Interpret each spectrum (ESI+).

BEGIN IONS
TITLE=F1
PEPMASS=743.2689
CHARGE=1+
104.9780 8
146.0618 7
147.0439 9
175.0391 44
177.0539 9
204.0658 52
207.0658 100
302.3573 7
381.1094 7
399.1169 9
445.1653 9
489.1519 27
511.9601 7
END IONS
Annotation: No confident match or formula. It comes off at 3.1 min.

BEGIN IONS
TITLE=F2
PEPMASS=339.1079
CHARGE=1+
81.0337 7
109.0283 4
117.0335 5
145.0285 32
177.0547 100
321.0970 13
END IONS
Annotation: Composition C16H19O8+; not identified further. Likely class: Cinnamic acids and derivatives. Confidence 1.00. It comes off at 3.0 min.
Peak assignments: 321.0970 C16H17O7+ loss of H2O; 177.0547 C10H9O3+; 145.0285 C9H5O2+; 117.0335 C8H5O+; 109.0283 C6H5O2+; 81.0337 C5H5O+

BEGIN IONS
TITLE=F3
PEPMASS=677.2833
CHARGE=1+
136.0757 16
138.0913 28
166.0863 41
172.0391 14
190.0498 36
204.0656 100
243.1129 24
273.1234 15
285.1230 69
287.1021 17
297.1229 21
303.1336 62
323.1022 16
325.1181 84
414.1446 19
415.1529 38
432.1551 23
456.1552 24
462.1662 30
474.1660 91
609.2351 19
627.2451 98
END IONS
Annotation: C35H41N4O10+; most likely C35H40N4O10 as [M+H]+. No structure assigned. Confidence 0.99. It comes off at 3.1 min.
Peak assignments: 627.2451 C34H35N4O8+ loss of CH6O2; 609.2351 C34H33N4O7+ loss of CH8O3; 474.1660 C26H24N3O6+; 462.1662 C25H24N3O6+; 456.1552 C26H22N3O5+; 432.1551 C24H22N3O5+; 414.1446 C24H20N3O4+; 325.1181 C18H17N2O4+; 323.1022 C18H15N2O4+; 303.1336 C16H19N2O4+; 297.1229 C17H17N2O3+; 287.1021 C15H15N2O4+; 285.1230 C16H17N2O3+; 273.1234 C15H17N2O3+; 243.1129 C14H15N2O2+; 204.0656 C11H10NO3+; 190.0498 C10H8NO3+; 172.0391 C10H6NO2+; 166.0863 C9H12NO2+; 138.0913 C8H12NO+; 136.0757 C8H10NO+

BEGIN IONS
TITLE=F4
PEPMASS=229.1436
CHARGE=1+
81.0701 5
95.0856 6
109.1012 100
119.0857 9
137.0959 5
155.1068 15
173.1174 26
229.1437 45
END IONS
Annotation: C12H21O4+; most likely C12H20O4 as [M+H]+. No structure assigned. Confidence 0.92. It comes off at 2.8 min.
Peak assignments: 229.1437 C12H21O4+ precursor; 173.1174 C9H17O3+ loss of C3H4O; 155.1068 C9H15O2+ loss of C3H6O2; 137.0959 C9H13O+ loss of C3H8O3; 119.0857 C9H11+; 109.1012 C8H13+; 95.0856 C7H11+; 81.0701 C6H9+

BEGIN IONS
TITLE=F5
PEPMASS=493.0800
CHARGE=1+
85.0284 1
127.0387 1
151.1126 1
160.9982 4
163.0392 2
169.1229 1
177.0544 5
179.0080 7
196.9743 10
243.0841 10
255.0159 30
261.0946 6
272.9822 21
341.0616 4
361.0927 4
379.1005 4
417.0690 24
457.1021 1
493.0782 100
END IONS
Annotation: Unassigned. It comes off at 3.1 min.

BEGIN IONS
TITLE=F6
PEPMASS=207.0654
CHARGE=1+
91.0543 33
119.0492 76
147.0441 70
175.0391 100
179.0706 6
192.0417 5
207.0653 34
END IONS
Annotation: Composition C11H11O4+; not identified further. Likely class: Cinnamic acids and derivatives. Confidence 1.00. It comes off at 2.9 min.
Peak assignments: 207.0653 C11H11O4+ precursor; 179.0706 C10H11O3+ loss of CO; 175.0391 C10H7O3+ loss of CH4O; 147.0441 C9H7O2+ loss of C2H4O2; 119.0492 C8H7O+ loss of C3H4O3; 91.0543 C7H7+

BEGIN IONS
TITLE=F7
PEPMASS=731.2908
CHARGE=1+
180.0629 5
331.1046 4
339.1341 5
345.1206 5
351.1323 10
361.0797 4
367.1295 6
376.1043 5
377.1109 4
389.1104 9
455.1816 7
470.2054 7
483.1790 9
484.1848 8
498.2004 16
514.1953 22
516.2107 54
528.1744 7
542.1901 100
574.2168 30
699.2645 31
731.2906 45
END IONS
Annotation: No confident match or formula. It comes off at 3.0 min.

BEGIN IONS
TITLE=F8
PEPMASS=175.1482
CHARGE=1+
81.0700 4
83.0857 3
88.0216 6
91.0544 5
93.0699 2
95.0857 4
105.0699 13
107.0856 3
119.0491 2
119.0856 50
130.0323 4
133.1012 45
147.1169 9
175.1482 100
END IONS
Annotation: Composition C13H19+; not identified further. Confidence 1.00. It comes off at 3.0 min.
Peak assignments: 175.1482 C13H19+ precursor; 147.1169 C11H15+ loss of C2H4; 133.1012 C10H13+ loss of C3H6; 119.0856 C9H11+ loss of C4H8; 107.0856 C8H11+ loss of C5H8; 105.0699 C8H9+ loss of C5H10; 95.0857 C7H11+ loss of C6H8; 93.0699 C7H9+ loss of C6H10; 91.0544 C7H7+ loss of C6H12; 83.0857 C6H11+ loss of C7H8; 81.0700 C6H9+ loss of C7H10
Structure candidates for C13H20O [M+H-H2O]+, most likely first: 2,5,5-trimethyl-1,3,6,7-tetrahydronaphthalen-2-ol, CC1(O)CC=C2C(=CCCC2(C)C)C1, p=12%; CC1=CC2=CC(O)CC(C)(C)C2CC1 (in silico), p=3%; not listed, p=85%

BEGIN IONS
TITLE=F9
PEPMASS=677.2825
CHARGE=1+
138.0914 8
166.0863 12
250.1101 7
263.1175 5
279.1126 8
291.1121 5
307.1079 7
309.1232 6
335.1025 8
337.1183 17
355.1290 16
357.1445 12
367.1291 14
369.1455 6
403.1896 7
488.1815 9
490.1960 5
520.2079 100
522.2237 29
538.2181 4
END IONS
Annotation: C35H41N4O10+; most likely C35H40N4O10 as [M+H]+. No structure assigned. Likely class: Tetrapyrroles and derivatives. Confidence 0.92. It comes off at 2.9 min.
Peak assignments: 538.2181 C28H32N3O8+; 522.2237 C28H32N3O7+; 520.2079 C28H30N3O7+; 490.1960 C27H28N3O6+; 488.1815 C27H26N3O6+; 403.1896 C26H27O4+; 369.1455 C20H21N2O5+; 367.1291 C20H19N2O5+; 357.1445 C19H21N2O5+; 355.1290 C19H19N2O5+; 337.1183 C19H17N2O4+; 335.1025 C19H15N2O4+; 309.1232 C18H17N2O3+; 307.1079 C18H15N2O3+; 291.1121 C18H15N2O2+; 279.1126 C17H15N2O2+; 263.1175 C17H15N2O+; 166.0863 C9H12NO2+; 138.0914 C8H12NO+

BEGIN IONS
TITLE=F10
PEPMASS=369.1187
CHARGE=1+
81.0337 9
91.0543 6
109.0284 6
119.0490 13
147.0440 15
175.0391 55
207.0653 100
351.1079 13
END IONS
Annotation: Composition C17H21O9+; not identified further. Likely class: Cinnamic acids and derivatives. Confidence 1.00. It comes off at 2.8 min.
Peak assignments: 351.1079 C17H19O8+ loss of H2O; 207.0653 C11H11O4+; 175.0391 C10H7O3+; 147.0440 C9H7O2+; 119.0490 C8H7O+; 109.0284 C6H5O2+; 91.0543 C7H7+; 81.0337 C5H5O+

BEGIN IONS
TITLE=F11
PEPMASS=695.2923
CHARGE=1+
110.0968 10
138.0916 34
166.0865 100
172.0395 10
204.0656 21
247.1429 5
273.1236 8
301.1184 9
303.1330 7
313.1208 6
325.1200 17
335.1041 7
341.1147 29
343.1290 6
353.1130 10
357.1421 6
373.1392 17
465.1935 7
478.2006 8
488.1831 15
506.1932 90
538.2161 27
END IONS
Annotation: C35H43N4O11+; most likely C35H42N4O11 as [M+H]+. No structure assigned. Confidence 0.92. It comes off at 3.0 min.
Peak assignments: 538.2161 C25H34N2O11+•; 506.1932 C27H28N3O7+; 488.1831 C27H26N3O6+; 373.1392 C19H21N2O6+; 353.1130 C19H17N2O5+; 343.1290 C18H19N2O5+; 341.1147 C18H17N2O5+; 325.1200 C21H15N3O+•; 303.1330 C16H19N2O4+; 301.1184 C16H17N2O4+; 273.1236 C15H17N2O3+; 204.0656 C11H10NO3+; 172.0395 C10H6NO2+; 166.0865 C9H12NO2+; 138.0916 C8H12NO+; 110.0968 C7H12N+

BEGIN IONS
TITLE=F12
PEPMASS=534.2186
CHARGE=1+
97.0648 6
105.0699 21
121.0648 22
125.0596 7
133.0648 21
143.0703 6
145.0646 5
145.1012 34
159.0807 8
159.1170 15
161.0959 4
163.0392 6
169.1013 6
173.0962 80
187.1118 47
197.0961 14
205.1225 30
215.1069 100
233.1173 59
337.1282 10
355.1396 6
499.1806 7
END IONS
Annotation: C23H36NO13+; most likely C23H32O13 as [M+NH4]+. No structure assigned. Confidence 1.00. It comes off at 2.9 min.
Peak assignments: 499.1806 C23H31O12+ loss of H2O + NH3; 355.1396 C17H23O8+; 337.1282 C17H21O7+; 233.1173 C14H17O3+; 215.1069 C14H15O2+; 205.1225 C13H17O2+; 197.0961 C14H13O+; 187.1118 C13H15O+; 173.0962 C12H13O+; 169.1013 C13H13+; 163.0392 C9H7O3+; 161.0959 C11H13O+; 159.1170 C12H15+; 159.0807 C11H11O+; 145.1012 C11H13+; 145.0646 C10H9O+; 143.0703 C7H11O3+; 133.0648 C9H9O+; 125.0596 C7H9O2+; 121.0648 C8H9O+; 105.0699 C8H9+; 97.0648 C6H9O+

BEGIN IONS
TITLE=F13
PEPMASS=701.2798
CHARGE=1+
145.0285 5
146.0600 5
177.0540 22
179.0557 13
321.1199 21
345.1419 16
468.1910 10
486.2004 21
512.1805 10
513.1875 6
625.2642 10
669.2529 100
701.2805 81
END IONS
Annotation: C35H42N4NaO10+; most likely C35H42N4O10 as [M+Na]+. No structure assigned. Confidence 0.92. It comes off at 3.0 min.
Peak assignments: 701.2805 C35H42N4NaO10+ precursor; 669.2529 C34H38N4NaO9+ loss of CH4O; 486.2004 C26H29N3NaO5+; 177.0540 C10H9O3+; 146.0600 C9H8NO+; 145.0285 C9H5O2+
Structure candidates for C35H42N4O10 [M+Na]+, most likely first: Hv-NCC-1, COC(=O)C1C(=O)c2c([nH]c(Cc3[nH]c(C=O)c(C)c3CCO)c2C)C1c1[nH]c(CC2NC(=O)C(C(O)CO)=C2C)c(C)c1CCC(=O)O, p=40%; not listed, p=60%

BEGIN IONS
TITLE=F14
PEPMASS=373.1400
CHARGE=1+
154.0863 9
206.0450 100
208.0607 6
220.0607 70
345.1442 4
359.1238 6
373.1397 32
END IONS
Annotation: Ion formula probably C19H21N2O6+. Confidence 0.83. It comes off at 2.7 min.
Peak assignments: 373.1397 C19H21N2O6+ precursor; 359.1238 C18H19N2O6+ loss of CH2; 345.1442 C18H21N2O5+ loss of CO; 220.0607 C11H10NO4+; 208.0607 C10H10NO4+; 206.0450 C10H8NO4+; 154.0863 C8H12NO2+

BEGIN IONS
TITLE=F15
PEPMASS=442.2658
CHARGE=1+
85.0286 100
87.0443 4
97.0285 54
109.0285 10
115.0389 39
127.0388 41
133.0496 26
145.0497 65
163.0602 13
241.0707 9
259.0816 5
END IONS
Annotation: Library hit: 2-octoxy-6-[[(2S,3R,4S,5R)-3,4,5-trihydroxyoxan-2-yl]oxymethyl]oxane-3,4,5-triol; C19H36O10; [M+NH4]+; O1CC(O)C(O)C(O)C1OCC1OC(OCCCCCCCC)C(O)C(O)C1O. Isomers are not excluded. It comes off at 3.0 min.
Peak assignments: 241.0707 C11H13O6+; 163.0602 C6H11O5+; 145.0497 C6H9O4+; 133.0496 C5H9O4+; 127.0388 C6H7O3+; 115.0389 C5H7O3+; 109.0285 C6H5O2+; 97.0285 C5H5O2+; 87.0443 C4H7O2+; 85.0286 C4H5O2+

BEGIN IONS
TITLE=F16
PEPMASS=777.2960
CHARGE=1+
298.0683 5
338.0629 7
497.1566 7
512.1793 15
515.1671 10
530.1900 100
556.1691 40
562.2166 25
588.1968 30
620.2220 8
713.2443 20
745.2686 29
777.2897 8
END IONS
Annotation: No annotation. It comes off at 3.1 min.

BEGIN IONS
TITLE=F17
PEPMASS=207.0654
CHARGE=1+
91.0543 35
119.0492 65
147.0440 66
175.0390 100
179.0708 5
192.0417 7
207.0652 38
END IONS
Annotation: Composition C11H11O4+; not identified further. Confidence 1.00. It comes off at 2.8 min.
Peak assignments: 207.0652 C11H11O4+ precursor; 179.0708 C10H11O3+ loss of CO; 175.0390 C10H7O3+ loss of CH4O; 147.0440 C9H7O2+ loss of C2H4O2; 119.0492 C8H7O+ loss of C3H4O3; 91.0543 C7H7+

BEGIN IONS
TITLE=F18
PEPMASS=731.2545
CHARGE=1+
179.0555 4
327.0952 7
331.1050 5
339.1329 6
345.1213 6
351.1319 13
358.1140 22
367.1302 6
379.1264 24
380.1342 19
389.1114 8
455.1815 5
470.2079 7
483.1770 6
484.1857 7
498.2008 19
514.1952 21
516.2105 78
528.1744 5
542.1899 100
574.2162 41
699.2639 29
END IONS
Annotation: No confident match or formula. It comes off at 3.0 min.

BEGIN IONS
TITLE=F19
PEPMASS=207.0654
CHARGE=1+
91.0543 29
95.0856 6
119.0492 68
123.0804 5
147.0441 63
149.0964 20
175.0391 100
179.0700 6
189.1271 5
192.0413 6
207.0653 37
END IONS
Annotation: Composition C11H11O4+; not identified further. Confidence 1.00. It comes off at 3.0 min.
Peak assignments: 207.0653 C11H11O4+ precursor; 179.0700 C10H11O3+ loss of CO; 175.0391 C10H7O3+ loss of CH4O; 147.0441 C9H7O2+ loss of C2H4O2; 123.0804 C8H11O+ loss of C3O3; 119.0492 C8H7O+ loss of C3H4O3; 91.0543 C7H7+

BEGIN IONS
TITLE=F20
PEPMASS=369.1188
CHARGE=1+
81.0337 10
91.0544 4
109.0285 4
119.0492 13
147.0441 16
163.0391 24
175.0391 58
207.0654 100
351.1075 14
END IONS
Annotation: Composition C17H21O9+; not identified further. Confidence 1.00. It comes off at 2.9 min.
Peak assignments: 351.1075 C17H19O8+ loss of H2O; 207.0654 C11H11O4+; 175.0391 C10H7O3+; 163.0391 C9H7O3+; 147.0441 C9H7O2+; 119.0492 C8H7O+; 109.0285 C6H5O2+; 91.0544 C7H7+; 81.0337 C5H5O+

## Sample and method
Species: Cucumis melo
Acquired on: Q Exactive
Treatment: Pseudomonas 1606
Material: leaf 4
Study: bacterized plants
